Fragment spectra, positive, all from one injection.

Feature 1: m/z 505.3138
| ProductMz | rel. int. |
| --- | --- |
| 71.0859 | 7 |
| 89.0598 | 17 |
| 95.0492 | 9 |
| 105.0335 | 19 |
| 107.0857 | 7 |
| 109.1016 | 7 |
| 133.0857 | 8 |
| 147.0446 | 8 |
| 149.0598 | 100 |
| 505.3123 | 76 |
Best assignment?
Composition C27H46NaO7+; not identified further. This ion alone may not settle the call. Estimated probability 0.94. Elutes at 307 s.

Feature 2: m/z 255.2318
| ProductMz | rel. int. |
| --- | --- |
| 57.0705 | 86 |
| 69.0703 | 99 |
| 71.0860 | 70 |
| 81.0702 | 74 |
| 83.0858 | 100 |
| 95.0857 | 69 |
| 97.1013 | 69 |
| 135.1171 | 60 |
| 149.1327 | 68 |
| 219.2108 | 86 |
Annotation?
Composition C16H31O2+; not identified further. Estimated probability 1.00. Elutes at 307 s.

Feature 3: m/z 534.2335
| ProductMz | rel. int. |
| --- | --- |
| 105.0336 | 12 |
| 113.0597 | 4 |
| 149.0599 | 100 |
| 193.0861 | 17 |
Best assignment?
C27H36NO10+; most likely C27H32O10 as [M+NH4]+. No structure assigned. Likely class: Benzene and substituted derivatives. Estimated probability 0.96. Elutes at 310 s.
Chance of each structure for C27H32O10 [M+NH4]+: O=C(CCCC(=O)OCCOCCOC(=O)c1ccccc1)OCCOCCOC(=O)c1ccccc1 (in silico): 20%; other: 80%

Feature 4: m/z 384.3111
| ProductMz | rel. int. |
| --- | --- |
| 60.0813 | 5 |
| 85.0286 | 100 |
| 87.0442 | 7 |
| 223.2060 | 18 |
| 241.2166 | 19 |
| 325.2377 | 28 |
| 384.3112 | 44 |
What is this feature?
acylcarnitine; CAR 15:1; C22H41NO4; [M+H]+. Elutes at 312 s.

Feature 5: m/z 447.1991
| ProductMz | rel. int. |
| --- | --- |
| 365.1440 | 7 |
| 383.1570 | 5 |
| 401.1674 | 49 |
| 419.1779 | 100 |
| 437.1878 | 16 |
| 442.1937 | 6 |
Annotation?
No confident match or formula. Elutes at 313 s.

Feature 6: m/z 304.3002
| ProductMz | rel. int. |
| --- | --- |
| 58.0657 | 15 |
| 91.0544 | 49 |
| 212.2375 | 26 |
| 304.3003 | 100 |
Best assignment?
Benzododecinium, CCCCCCCCCCCC[N+](C)(C)Cc1ccccc1 or a close isomer (C21H38N, [M]+). Estimated probability 0.97. Elutes at 315 s.
Chance of each structure for C21H38N [M]+: Benzododecinium, CCCCCCCCCCCC[N+](C)(C)Cc1ccccc1: 97%; other: 3%

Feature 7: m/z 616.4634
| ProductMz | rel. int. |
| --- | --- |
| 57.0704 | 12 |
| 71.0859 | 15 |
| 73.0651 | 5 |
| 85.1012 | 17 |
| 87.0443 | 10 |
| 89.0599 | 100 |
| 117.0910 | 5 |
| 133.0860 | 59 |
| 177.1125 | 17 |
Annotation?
C30H66NO11+; most likely C30H62O11 as [M+NH4]+. No structure assigned. Estimated probability 0.98. Elutes at 315 s.
Chance of each structure for C30H62O11 [M+NH4]+: CCCCCCCCCCOCCOCCOCCOCCOCCOCCOCCOCCOCCOCCO: 46%; other: 54%

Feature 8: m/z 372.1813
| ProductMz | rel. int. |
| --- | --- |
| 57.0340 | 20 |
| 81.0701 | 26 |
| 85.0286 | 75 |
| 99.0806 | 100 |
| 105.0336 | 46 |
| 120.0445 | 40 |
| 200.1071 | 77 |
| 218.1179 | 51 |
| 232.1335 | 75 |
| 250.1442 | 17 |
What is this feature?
Composition C21H26NO5+; not identified further. Estimated probability 0.98. Elutes at 316 s.

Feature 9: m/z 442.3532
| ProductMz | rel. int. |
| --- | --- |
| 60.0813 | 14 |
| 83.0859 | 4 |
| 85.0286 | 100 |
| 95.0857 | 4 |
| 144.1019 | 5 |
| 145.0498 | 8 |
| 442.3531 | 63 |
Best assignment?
Fragments are those of a acylcarnitine. Mass fits CAR 18:1;O, C25H47NO5, as [M+H]+. The places of the oxygens and of any double bond are not determined. Elutes at 316 s.

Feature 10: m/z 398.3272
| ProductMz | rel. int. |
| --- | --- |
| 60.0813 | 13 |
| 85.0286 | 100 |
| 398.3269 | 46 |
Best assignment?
Composition C23H44NO4+; not identified further. Likely class: Fatty Acyls. Estimated probability 1.00. Elutes at 317 s.

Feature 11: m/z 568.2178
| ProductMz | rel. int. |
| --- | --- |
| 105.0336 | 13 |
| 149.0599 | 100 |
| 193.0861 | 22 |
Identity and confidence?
C30H34NO10+; most likely C30H30O10 as [M+NH4]+. No structure assigned. Estimated probability 0.99. Elutes at 321 s.
Chance of each structure for C30H30O10 [M+NH4]+: O=C(OCCOCCOC(=O)c1ccccc1C(=O)OCCOCCOC(=O)c1ccccc1)c1ccccc1 (in silico): 19%; other: 81%

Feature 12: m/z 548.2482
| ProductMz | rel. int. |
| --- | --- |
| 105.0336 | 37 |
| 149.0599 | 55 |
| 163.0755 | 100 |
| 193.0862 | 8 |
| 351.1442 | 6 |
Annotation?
C28H38NO10+; most likely C28H34O10 as [M+NH4]+. No structure assigned. Likely class: Benzene and substituted derivatives. Estimated probability 0.97. Elutes at 323 s.

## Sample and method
Organism: Homo sapiens
Mass spectrometer: Q Exactive
Extract: ethanol-water (1:1)
Treatment: bacteriophage therapy with antibiotics
Method: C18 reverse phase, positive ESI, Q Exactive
Time: day 10
Material: skin swab
Clinical group: Staphylococcus aureus device infection
Dataset: Bacteriophage
